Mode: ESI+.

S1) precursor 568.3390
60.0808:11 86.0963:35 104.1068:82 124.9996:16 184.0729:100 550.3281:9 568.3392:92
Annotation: [M+H]+ of LPC 22:6, C30H50NO7P (rule-based lipid annotation). Retention 4.2 min. CE 32.
Fragment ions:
60.0808 = C3H10N+
86.0963 = C5H12N+
104.1068 = C5H14NO+
124.9996 = C2H6O4P+
184.0729 = C5H15NO4P+
550.3281 = C30H49NO6P+
568.3392 = precursor

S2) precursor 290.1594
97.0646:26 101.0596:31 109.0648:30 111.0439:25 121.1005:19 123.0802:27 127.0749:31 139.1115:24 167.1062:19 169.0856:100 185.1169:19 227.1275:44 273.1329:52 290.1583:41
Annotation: Composition C13H24NO6+; not identified further. Retention 4.2 min. CE 32.
Fragment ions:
97.0646 = C6H9O+
101.0596 = C5H9O2+
109.0648 = C7H9O+
111.0439 = C6H7O2+
127.0749 = C7H11O2+
139.1115 = C9H15O+
167.1062 = C10H15O2+
169.0856 = C9H13O3+
185.1169 = C10H17O3+
227.1275 = C12H19O4+
273.1329 = C13H21O6+
290.1583 = precursor

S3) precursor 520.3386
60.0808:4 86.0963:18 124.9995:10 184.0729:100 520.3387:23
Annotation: Composition C26H51NO7P+; not identified further. Class: Glycerophospholipids. Retention 4.2 min. CE 32.
Fragment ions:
86.0963 = C5H12N+
124.9995 = C2H6O4P+
184.0729 = C5H15NO4P+
520.3387 = precursor

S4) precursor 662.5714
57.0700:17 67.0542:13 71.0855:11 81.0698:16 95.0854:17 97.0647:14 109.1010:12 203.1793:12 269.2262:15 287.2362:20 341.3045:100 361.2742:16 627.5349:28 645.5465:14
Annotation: DG 18:0_20:4, C41H72O5, [M+NH4]+; diacylglycerol by its class-specific fragments. Retention 4.2 min. CE 32.
Fragment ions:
57.0700 = C4H9+
67.0542 = C5H7+
71.0855 = C5H11+
81.0698 = C6H9+
95.0854 = C7H11+
97.0647 = C6H9O+
109.1010 = C8H13+
203.1793 = C15H23+
269.2262 = C20H29+
287.2362 = C20H31O+
341.3045 = C21H41O3+
361.2742 = C23H37O3+
627.5349 = C41H71O4+
645.5465 = C41H73O5+

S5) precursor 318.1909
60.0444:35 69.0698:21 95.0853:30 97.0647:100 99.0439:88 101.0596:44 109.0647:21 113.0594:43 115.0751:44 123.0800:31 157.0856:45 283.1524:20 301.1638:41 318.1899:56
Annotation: Composition C15H28NO6+; not identified further. Retention 4.2 min. CE 32.
Fragment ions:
69.0698 = C5H9+
95.0853 = C7H11+
97.0647 = C6H9O+
99.0439 = C5H7O2+
101.0596 = C5H9O2+
109.0647 = C7H9O+
113.0594 = C6H9O2+
115.0751 = C6H11O2+
157.0856 = C8H13O3+
283.1524 = C15H23O5+
301.1638 = C15H25O6+
318.1899 = precursor

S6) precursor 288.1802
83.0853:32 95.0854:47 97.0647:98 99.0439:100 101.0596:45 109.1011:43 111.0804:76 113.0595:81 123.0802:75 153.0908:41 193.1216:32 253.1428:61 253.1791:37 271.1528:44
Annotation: Ion formula probably C14H26NO5+. Retention 4.2 min. CE 32.
Fragment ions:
83.0853 = C6H11+
95.0854 = C7H11+
97.0647 = C6H9O+
99.0439 = C5H7O2+
101.0596 = C5H9O2+
109.1011 = C8H13+
111.0804 = C7H11O+
113.0595 = C6H9O2+
153.0908 = C9H13O2+
193.1216 = C12H17O2+
253.1428 = C14H21O4+
271.1528 = C14H23O5+

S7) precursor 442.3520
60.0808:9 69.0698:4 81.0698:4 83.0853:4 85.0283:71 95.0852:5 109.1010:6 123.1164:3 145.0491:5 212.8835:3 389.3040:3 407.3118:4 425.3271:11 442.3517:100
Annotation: CAR 18:1;O, C25H47NO5, [M+H]+; acylcarnitine by its class-specific fragments. Retention 4.2 min. CE 32.
Fragment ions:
60.0808 = C3H10N+
69.0698 = C5H9+
81.0698 = C6H9+
83.0853 = C6H11+
85.0283 = C4H5O2+
95.0852 = C7H11+
109.1010 = C8H13+
145.0491 = C6H9O4+
389.3040 = C25H41O3+
425.3271 = C25H45O5+
442.3517 = precursor

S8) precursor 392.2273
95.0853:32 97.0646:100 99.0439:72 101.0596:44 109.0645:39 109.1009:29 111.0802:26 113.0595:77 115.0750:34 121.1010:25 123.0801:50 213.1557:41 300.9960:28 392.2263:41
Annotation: C18H34NO8+; most likely C18H30O8 as [M+NH4]+. No structure assigned. Retention 4.2 min. CE 32.
Fragment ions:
95.0853 = C7H11+
97.0646 = C6H9O+
99.0439 = C5H7O2+
101.0596 = C5H9O2+
109.0645 = C7H9O+
109.1009 = C8H13+
111.0802 = C7H11O+
113.0595 = C6H9O2+
115.0750 = C6H11O2+
392.2263 = precursor

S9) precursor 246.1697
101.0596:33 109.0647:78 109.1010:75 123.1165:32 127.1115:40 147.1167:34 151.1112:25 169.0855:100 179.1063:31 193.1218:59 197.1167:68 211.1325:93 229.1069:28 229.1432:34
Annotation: Composition C12H24NO4+; not identified further. Retention 4.2 min. CE 32.
Fragment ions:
101.0596 = C5H9O2+
109.0647 = C7H9O+
109.1010 = C8H13+
127.1115 = C8H15O+
147.1167 = C11H15+
151.1112 = C10H15O+
169.0855 = C9H13O3+
179.1063 = C11H15O2+
193.1218 = C12H17O2+
197.1167 = C11H17O3+
211.1325 = C12H19O3+
229.1432 = C12H21O4+

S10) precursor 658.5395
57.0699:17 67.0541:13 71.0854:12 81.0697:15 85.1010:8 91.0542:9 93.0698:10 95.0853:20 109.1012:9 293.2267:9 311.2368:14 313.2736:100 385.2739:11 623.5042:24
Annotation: Fragments are those of a diacylglycerol. Mass fits DG 16:0_22:6, C41H68O5, as [M+NH4]+. Retention 4.3 min. CE 32.
Fragment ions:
57.0699 = C4H9+
67.0541 = C5H7+
71.0854 = C5H11+
81.0697 = C6H9+
85.1010 = C6H13+
91.0542 = C7H7+
93.0698 = C7H9+
95.0853 = C7H11+
109.1012 = C8H13+
293.2267 = C22H29+
311.2368 = C22H31O+
313.2736 = C19H37O3+
385.2739 = C25H37O3+
623.5042 = C41H67O4+

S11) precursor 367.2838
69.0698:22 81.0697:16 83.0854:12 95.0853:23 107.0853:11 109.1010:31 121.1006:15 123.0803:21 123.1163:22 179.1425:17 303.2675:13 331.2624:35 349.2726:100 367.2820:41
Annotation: Composition C22H39O4+; not identified further. Retention 4.3 min. CE 32.
Fragment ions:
69.0698 = C5H9+
81.0697 = C6H9+
83.0854 = C6H11+
95.0853 = C7H11+
107.0853 = C8H11+
109.1010 = C8H13+
179.1425 = C12H19O+
303.2675 = C21H35O+
331.2624 = C22H35O2+
349.2726 = C22H37O3+
367.2820 = precursor

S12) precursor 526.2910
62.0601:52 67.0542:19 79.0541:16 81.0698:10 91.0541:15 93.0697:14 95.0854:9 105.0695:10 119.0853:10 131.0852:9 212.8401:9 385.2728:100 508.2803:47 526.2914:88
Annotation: LPE 22:6, C27H44NO7P, [M+H]+; lysophosphatidylethanolamine by its class-specific fragments. Retention 4.3 min. CE 32.
Fragment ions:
62.0601 = C2H8NO+
67.0542 = C5H7+
79.0541 = C6H7+
81.0698 = C6H9+
91.0541 = C7H7+
93.0697 = C7H9+
95.0854 = C7H11+
105.0695 = C8H9+
119.0853 = C9H11+
131.0852 = C10H11+
385.2728 = C25H37O3+
508.2803 = C27H43NO6P+
526.2914 = precursor

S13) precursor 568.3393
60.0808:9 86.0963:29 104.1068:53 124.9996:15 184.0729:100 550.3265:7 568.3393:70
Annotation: Level 3: LPC 22:6 | C30H50NO7P | [M+H]+. Retention 4.3 min. CE 32.
Fragment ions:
60.0808 = C3H10N+
86.0963 = C5H12N+
104.1068 = C5H14NO+
124.9996 = C2H6O4P+
184.0729 = C5H15NO4P+
550.3265 = C30H49NO6P+
568.3393 = precursor

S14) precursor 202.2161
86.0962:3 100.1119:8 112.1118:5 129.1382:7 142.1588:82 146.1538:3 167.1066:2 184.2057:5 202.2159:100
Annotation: C12H28NO+; most likely C12H27NO as [M+H]+. No structure assigned. Class: Organonitrogen compounds. Retention 4.3 min. CE 32.
Fragment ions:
100.1119 = C6H14N+
142.1588 = C9H20N+
146.1538 = C8H20NO+
184.2057 = C12H26N+
202.2159 = precursor
Chance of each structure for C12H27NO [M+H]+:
4-(dibutylamino)butan-2-ol, CCCCN(CCCC)CCC(C)O (in silico) 16%
none of these 84%

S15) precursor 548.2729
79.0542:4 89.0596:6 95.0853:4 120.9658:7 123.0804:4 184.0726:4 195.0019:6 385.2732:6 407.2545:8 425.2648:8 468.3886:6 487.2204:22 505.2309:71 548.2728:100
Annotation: Composition C27H44NNaO7P+; not identified further. Class: Glycerophospholipids. Retention 4.3 min. CE 32.
Fragment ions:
79.0542 = C6H7+
95.0853 = C7H11+
195.0019 = C3H9NaO6P+
407.2545 = C25H36NaO3+
487.2204 = C25H37NaO6P+
505.2309 = C25H39NaO7P+
548.2728 = precursor

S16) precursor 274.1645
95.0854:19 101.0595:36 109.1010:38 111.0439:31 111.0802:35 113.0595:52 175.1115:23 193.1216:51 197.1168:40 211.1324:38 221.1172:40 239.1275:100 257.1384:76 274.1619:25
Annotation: C13H24NO5+; most likely C13H20O5 as [M+NH4]+. No structure assigned. Retention 4.3 min. CE 32.
Fragment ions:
95.0854 = C7H11+
101.0595 = C5H9O2+
109.1010 = C8H13+
111.0439 = C6H7O2+
111.0802 = C7H11O+
113.0595 = C6H9O2+
175.1115 = C12H15O+
193.1216 = C12H17O2+
197.1168 = C11H17O3+
211.1324 = C12H19O3+
221.1172 = C13H17O3+
239.1275 = C13H19O4+
257.1384 = C13H21O5+
274.1619 = precursor
Chance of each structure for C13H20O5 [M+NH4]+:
CC1CC(C)(C2OC(=O)C(C)C(O)C2C)OC1=O 20%
CC(=O)C1(C)CC2(O)CC(C)(C(C)=O)OC2(C)O1 8%
none of these 72%

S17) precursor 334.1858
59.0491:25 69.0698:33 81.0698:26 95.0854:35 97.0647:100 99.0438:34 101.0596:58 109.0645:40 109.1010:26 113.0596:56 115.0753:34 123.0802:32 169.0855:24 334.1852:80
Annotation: Composition C15H28NO7+; not identified further. Retention 4.3 min. CE 32.
Fragment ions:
59.0491 = C3H7O+
69.0698 = C5H9+
81.0698 = C6H9+
95.0854 = C7H11+
97.0647 = C6H9O+
99.0438 = C5H7O2+
101.0596 = C5H9O2+
109.0645 = C7H9O+
109.1010 = C8H13+
113.0596 = C6H9O2+
115.0753 = C6H11O2+
169.0855 = C9H13O3+
334.1852 = precursor

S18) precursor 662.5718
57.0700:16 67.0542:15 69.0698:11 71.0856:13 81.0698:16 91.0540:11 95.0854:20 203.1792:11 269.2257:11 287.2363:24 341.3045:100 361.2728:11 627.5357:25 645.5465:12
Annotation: Lipid: DG 18:0_20:4 (C41H72O5, [M+NH4]+). Retention 4.3 min. CE 32.
Fragment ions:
57.0700 = C4H9+
67.0542 = C5H7+
69.0698 = C5H9+
71.0856 = C5H11+
81.0698 = C6H9+
91.0540 = C7H7+
95.0854 = C7H11+
203.1792 = C15H23+
269.2257 = C20H29+
287.2363 = C20H31O+
341.3045 = C21H41O3+
361.2728 = C23H37O3+
627.5357 = C41H71O4+
645.5465 = C41H73O5+

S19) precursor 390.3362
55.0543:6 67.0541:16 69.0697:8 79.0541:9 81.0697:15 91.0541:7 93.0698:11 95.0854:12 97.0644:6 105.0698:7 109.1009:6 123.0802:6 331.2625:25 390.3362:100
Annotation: C25H44NO2+; most likely C25H44NO2 as [M]+. No structure assigned. Retention 4.3 min. CE 32.
Fragment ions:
55.0543 = C4H7+
67.0541 = C5H7+
69.0697 = C5H9+
79.0541 = C6H7+
81.0697 = C6H9+
91.0541 = C7H7+
93.0698 = C7H9+
95.0854 = C7H11+
97.0644 = C6H9O+
105.0698 = C8H9+
109.1009 = C8H13+
331.2625 = C22H35O2+
390.3362 = precursor

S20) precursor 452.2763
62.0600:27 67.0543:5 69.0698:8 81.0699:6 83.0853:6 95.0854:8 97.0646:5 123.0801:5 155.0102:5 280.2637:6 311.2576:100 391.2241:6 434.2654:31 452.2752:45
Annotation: lysophosphatidylethanolamine; LPE 16:1; C21H42NO7P; [M+H]+. Retention 4.3 min. CE 32.
Fragment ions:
62.0600 = C2H8NO+
67.0543 = C5H7+
69.0698 = C5H9+
81.0699 = C6H9+
83.0853 = C6H11+
95.0854 = C7H11+
97.0646 = C6H9O+
155.0102 = C3H8O5P+
280.2637 = C18H34NO+
311.2576 = C19H35O3+
391.2241 = C19H36O6P+
434.2654 = C21H41NO6P+
452.2752 = precursor

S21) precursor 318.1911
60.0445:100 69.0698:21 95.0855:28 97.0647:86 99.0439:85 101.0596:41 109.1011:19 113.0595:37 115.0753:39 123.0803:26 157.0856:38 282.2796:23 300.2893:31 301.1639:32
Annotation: Composition C15H28NO6+; not identified further. Retention 4.3 min. CE 32.
Fragment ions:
69.0698 = C5H9+
95.0855 = C7H11+
97.0647 = C6H9O+
99.0439 = C5H7O2+
101.0596 = C5H9O2+
109.1011 = C8H13+
113.0595 = C6H9O2+
115.0753 = C6H11O2+
157.0856 = C8H13O3+
301.1639 = C15H25O6+

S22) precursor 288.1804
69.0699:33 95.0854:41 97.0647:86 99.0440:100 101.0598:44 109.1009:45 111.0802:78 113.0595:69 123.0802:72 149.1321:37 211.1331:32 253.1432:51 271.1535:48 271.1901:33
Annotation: Ion formula probably C14H26NO5+. Retention 4.3 min. CE 32.
Fragment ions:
69.0699 = C5H9+
95.0854 = C7H11+
97.0647 = C6H9O+
99.0440 = C5H7O2+
101.0598 = C5H9O2+
109.1009 = C8H13+
111.0802 = C7H11O+
113.0595 = C6H9O2+
149.1321 = C11H17+
211.1331 = C12H19O3+
253.1432 = C14H21O4+
271.1535 = C14H23O5+

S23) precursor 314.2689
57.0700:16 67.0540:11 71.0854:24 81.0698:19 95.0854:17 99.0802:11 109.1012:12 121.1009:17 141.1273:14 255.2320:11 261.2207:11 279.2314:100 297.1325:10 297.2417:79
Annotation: C18H36NO3+; most likely C18H32O3 as [M+NH4]+. No structure assigned. Retention 4.4 min. CE 32.
Fragment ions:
57.0700 = C4H9+
67.0540 = C5H7+
71.0854 = C5H11+
81.0698 = C6H9+
95.0854 = C7H11+
99.0802 = C6H11O+
109.1012 = C8H13+
141.1273 = C9H17O+
255.2320 = C16H31O2+
261.2207 = C18H29O+
279.2314 = C18H31O2+
297.2417 = C18H33O3+

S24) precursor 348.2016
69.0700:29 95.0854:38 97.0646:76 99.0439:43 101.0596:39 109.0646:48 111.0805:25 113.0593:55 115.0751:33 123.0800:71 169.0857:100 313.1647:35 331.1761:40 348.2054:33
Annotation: C16H30NO7+; most likely C16H26O7 as [M+NH4]+. No structure assigned. Retention 4.4 min. CE 32.
Fragment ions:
69.0700 = C5H9+
95.0854 = C7H11+
97.0646 = C6H9O+
99.0439 = C5H7O2+
101.0596 = C5H9O2+
109.0646 = C7H9O+
111.0805 = C7H11O+
113.0593 = C6H9O2+
115.0751 = C6H11O2+
169.0857 = C9H13O3+
313.1647 = C16H25O6+
331.1761 = C16H27O7+

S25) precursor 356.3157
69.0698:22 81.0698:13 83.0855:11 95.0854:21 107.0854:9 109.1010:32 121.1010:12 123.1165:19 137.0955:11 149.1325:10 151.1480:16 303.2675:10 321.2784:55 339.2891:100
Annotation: C21H42NO3+; most likely C21H38O3 as [M+NH4]+. No structure assigned. Retention 4.4 min. CE 32.
Fragment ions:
69.0698 = C5H9+
81.0698 = C6H9+
83.0855 = C6H11+
95.0854 = C7H11+
107.0854 = C8H11+
109.1010 = C8H13+
137.0955 = C9H13O+
149.1325 = C11H17+
151.1480 = C11H19+
303.2675 = C21H35O+
321.2784 = C21H37O2+
339.2891 = C21H39O3+

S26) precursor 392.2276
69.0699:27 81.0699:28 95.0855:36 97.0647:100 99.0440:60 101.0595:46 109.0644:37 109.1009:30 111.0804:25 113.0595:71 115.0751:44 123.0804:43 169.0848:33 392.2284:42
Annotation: C18H34NO8+; most likely C18H30O8 as [M+NH4]+. No structure assigned. Retention 4.4 min. CE 32.
Fragment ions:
69.0699 = C5H9+
81.0699 = C6H9+
95.0855 = C7H11+
97.0647 = C6H9O+
99.0440 = C5H7O2+
101.0595 = C5H9O2+
109.0644 = C7H9O+
109.1009 = C8H13+
111.0804 = C7H11O+
113.0595 = C6H9O2+
115.0751 = C6H11O2+
169.0848 = C9H13O3+
392.2284 = precursor

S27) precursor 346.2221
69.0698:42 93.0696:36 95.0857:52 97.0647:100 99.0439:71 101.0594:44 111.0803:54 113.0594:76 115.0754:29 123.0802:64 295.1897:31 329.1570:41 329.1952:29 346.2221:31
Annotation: Composition C17H32NO6+; not identified further. Retention 4.4 min. CE 32.
Fragment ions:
69.0698 = C5H9+
93.0696 = C7H9+
95.0857 = C7H11+
97.0647 = C6H9O+
99.0439 = C5H7O2+
101.0594 = C5H9O2+
111.0803 = C7H11O+
113.0594 = C6H9O2+
115.0754 = C6H11O2+
329.1952 = C17H29O6+
346.2221 = precursor

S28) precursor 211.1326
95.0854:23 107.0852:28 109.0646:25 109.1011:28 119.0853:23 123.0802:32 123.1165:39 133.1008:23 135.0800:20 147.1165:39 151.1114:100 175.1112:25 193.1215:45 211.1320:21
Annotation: Composition C12H19O3+; not identified further. Retention 4.4 min. CE 32.
Fragment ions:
95.0854 = C7H11+
107.0852 = C8H11+
109.0646 = C7H9O+
109.1011 = C8H13+
119.0853 = C9H11+
133.1008 = C10H13+
135.0800 = C9H11O+
147.1165 = C11H15+
151.1114 = C10H15O+
175.1112 = C12H15O+
193.1215 = C12H17O2+
211.1320 = precursor

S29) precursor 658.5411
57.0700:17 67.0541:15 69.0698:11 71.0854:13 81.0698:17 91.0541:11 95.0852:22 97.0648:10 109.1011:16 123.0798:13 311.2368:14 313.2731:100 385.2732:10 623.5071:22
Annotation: Lipid: DG 16:0_22:6 (C41H68O5, [M+NH4]+). Retention 4.4 min. CE 32.
Fragment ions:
57.0700 = C4H9+
67.0541 = C5H7+
69.0698 = C5H9+
71.0854 = C5H11+
81.0698 = C6H9+
91.0541 = C7H7+
95.0852 = C7H11+
97.0648 = C6H9O+
109.1011 = C8H13+
311.2368 = C22H31O+
313.2731 = C19H37O3+
385.2732 = C25H37O3+

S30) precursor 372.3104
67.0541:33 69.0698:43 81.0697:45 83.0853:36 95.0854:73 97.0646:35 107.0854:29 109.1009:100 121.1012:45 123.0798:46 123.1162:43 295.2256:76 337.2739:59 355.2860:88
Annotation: Composition C21H42NO4+; not identified further. Retention 4.4 min. CE 32.
Fragment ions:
67.0541 = C5H7+
69.0698 = C5H9+
81.0697 = C6H9+
83.0853 = C6H11+
95.0854 = C7H11+
97.0646 = C6H9O+
107.0854 = C8H11+
109.1009 = C8H13+
295.2256 = C18H31O3+
337.2739 = C21H37O3+
355.2860 = C21H39O4+

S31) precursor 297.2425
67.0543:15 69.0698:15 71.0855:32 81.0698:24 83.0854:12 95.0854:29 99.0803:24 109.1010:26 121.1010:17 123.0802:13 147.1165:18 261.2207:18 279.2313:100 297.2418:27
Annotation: Composition C18H33O3+; not identified further. Retention 4.4 min. CE 32.
Fragment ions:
67.0543 = C5H7+
69.0698 = C5H9+
71.0855 = C5H11+
81.0698 = C6H9+
83.0854 = C6H11+
95.0854 = C7H11+
99.0803 = C6H11O+
109.1010 = C8H13+
147.1165 = C11H15+
261.2207 = C18H29O+
279.2313 = C18H31O2+
297.2418 = precursor

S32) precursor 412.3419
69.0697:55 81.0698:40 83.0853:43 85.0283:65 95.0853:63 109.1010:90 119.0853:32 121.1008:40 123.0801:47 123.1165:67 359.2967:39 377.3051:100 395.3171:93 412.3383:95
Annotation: Composition C24H46NO4+; not identified further. Retention 4.4 min. CE 32.
Fragment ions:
69.0697 = C5H9+
81.0698 = C6H9+
83.0853 = C6H11+
85.0283 = C4H5O2+
95.0853 = C7H11+
109.1010 = C8H13+
119.0853 = C9H11+
377.3051 = C24H41O3+
395.3171 = C24H43O4+
412.3383 = precursor

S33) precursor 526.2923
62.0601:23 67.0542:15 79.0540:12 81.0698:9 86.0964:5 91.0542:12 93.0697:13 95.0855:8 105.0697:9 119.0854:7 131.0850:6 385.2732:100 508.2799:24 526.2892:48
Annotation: Lipid: LPE 22:6 (C27H44NO7P, [M+H]+). Retention 4.4 min. CE 32.
Fragment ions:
62.0601 = C2H8NO+
67.0542 = C5H7+
79.0540 = C6H7+
81.0698 = C6H9+
91.0542 = C7H7+
93.0697 = C7H9+
95.0855 = C7H11+
105.0697 = C8H9+
119.0854 = C9H11+
131.0850 = C10H11+
385.2732 = C25H37O3+
508.2799 = C27H43NO6P+
526.2892 = precursor

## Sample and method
Organism or sample type: Mus musculus
MS platform: Thermo Q Exactive HF hybrid Orbitrap
Sample: material: liver; medium: standard chow diet
Project: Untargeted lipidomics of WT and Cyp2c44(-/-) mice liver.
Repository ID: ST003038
